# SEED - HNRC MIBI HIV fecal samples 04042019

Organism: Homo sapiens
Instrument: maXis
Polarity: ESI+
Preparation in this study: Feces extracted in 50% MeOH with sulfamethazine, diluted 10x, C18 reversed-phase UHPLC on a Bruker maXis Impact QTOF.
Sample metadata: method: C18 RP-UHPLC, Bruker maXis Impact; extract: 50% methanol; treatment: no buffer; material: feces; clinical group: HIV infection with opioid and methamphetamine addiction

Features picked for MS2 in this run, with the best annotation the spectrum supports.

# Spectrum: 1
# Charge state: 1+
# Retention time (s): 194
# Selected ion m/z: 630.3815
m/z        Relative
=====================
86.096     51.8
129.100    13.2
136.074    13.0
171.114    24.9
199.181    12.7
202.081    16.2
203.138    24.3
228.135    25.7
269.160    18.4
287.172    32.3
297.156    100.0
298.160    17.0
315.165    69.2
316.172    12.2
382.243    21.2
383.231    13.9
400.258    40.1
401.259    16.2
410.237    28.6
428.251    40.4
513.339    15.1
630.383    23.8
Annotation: Likely formula C28H51N7O9 ([M+H]+, ion C28H52N7O9+). Confidence 0.97.
Peak formulas, by exact mass: 86.096 C5H12N+; 136.074 C6H8N4+•; 202.081 C7H12N3O4+; 203.138 C9H19N2O3+; 297.156 C15H23NO5+•; 315.165 C13H23N4O5+; 316.172 C11H22N7O4+; 428.251 C21H36N2O7+•; 513.339 C24H45N6O6+; 630.383 C28H52N7O9+ (precursor)

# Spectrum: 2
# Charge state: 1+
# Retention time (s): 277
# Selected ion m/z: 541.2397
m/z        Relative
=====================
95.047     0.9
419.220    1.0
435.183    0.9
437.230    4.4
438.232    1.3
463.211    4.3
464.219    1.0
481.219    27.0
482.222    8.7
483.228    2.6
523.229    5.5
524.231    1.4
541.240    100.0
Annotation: Likely formula C28H38O9 ([M+Na]+, ion C28H38NaO9+). Confidence 0.99.
Peak formulas, by exact mass: 437.230 C27H33O5+; 463.211 C28H31O6+; 481.219 C26H34NaO7+; 523.229 C28H36NaO8+; 541.240 C28H38NaO9+ (precursor)

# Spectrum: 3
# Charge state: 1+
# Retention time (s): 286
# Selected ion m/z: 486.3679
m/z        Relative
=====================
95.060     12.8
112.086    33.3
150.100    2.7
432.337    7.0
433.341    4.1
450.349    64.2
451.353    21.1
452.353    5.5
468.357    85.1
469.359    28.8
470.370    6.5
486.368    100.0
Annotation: Likely formula C29H47N3O3 ([M+H]+, ion C29H48N3O3+). Likely class: Steroids and steroid derivatives. Confidence 0.98.
Candidates for C29H47N3O3 [M+H]+, with the chance of each: CC(CCC(=O)NCCc1cnc[nH]1)C1CCC2C3CC(O)C4CC(O)CCC4(C)C3CCC12C (in silico) (10%); none of these (90%)
Peak formulas, by exact mass: 95.060 C5H7N2+; 112.086 C5H10N3+; 432.337 C29H42N3+; 433.341 C26H45N2O3+; 468.357 C29H46N3O2+; 486.368 C29H48N3O3+ (precursor)

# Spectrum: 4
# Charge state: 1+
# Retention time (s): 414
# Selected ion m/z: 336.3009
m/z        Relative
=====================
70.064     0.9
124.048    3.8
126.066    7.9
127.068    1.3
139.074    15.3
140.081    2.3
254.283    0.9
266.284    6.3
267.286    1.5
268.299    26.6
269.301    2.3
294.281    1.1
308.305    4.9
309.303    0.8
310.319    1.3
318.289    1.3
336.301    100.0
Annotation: C20H38N3O+ fits the precursor and fragments; [M+H]+ of C20H37N3O. Structure not assigned.
Peak formulas, by exact mass: 126.066 C5H8N3O+; 139.074 C6H9N3O+•; 140.081 C6H10N3O+; 266.284 C18H36N+; 268.299 C18H38N+; 308.305 C19H38N3+; 318.289 C20H36N3+; 336.301 C20H38N3O+ (precursor)

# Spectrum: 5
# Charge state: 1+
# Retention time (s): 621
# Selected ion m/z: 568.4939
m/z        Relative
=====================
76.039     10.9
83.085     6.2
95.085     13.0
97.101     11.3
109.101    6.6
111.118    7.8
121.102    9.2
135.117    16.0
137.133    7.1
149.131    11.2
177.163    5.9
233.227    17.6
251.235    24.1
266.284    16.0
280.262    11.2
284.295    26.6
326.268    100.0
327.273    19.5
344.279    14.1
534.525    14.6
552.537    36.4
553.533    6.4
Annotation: Likely formula C34H65NO5 ([M+H]+, ion C34H66NO5+). Likely class: Carboxylic acids and derivatives. Confidence 0.96.
Candidates for C34H65NO5 [M+H]+, with the chance of each: CC(C)CCCCCCCCCCCC(=O)OC(CCCCCCCCCCCC(C)C)CC(=O)NCC(=O)O (43%); none of these (57%)
Peak formulas, by exact mass: 76.039 C2H6NO2+; 83.085 C6H11+; 95.085 C7H11+; 97.101 C7H13+; 109.101 C8H13+; 135.117 C10H15+; 149.131 C11H17+; 177.163 C13H21+; 251.235 C17H31O+; 266.284 C18H36N+; 280.262 C18H34NO+; 326.268 C19H36NO3+; 344.279 C19H38NO4+
